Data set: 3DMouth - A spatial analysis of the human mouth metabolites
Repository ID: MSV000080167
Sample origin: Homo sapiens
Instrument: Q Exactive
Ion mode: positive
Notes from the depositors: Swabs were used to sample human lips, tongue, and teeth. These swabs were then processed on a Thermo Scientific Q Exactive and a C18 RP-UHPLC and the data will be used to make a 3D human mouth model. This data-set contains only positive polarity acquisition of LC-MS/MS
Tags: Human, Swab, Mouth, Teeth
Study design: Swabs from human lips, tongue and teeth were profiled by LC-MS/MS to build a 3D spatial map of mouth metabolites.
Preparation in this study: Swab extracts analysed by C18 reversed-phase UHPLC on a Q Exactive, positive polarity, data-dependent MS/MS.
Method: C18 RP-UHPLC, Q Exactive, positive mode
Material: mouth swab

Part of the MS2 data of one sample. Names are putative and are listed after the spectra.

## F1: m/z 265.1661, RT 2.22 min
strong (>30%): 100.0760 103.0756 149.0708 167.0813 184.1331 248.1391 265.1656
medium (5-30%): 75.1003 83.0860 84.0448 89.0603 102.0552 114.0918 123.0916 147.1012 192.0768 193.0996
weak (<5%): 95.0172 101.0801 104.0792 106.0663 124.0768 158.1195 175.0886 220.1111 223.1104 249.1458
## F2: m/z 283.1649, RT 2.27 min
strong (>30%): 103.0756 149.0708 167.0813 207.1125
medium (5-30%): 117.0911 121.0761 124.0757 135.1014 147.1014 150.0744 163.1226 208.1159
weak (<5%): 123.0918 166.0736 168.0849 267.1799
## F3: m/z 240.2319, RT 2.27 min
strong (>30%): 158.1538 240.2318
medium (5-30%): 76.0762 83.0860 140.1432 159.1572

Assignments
F1 (265.1661): Likely formula C13H20N4O2 ([M+H]+, ion C13H21N4O2+). Likely class: Benzene and substituted derivatives.
F2 (283.1649): Likely formula C14H22N2O4 ([M+H]+, ion C14H23N2O4+). Likely class: Benzene and substituted derivatives.
F3 (240.2319): Likely formula C15H29NO ([M+H]+, ion C15H30NO+).
Structure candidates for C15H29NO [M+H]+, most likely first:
N-(2-cyclohexyloxypropyl)cyclohexanamine, CC(CNC1CCCCC1)OC1CCCCC1 7%
1-(dicyclohexylamino)propan-2-ol, CC(O)CN(C1CCCCC1)C1CCCCC1 6%
N-(2-cyclohexyloxyethyl)-N-methylcyclohexanamine, CN(CCOC1CCCCC1)C1CCCCC1 6%
none of these 81%
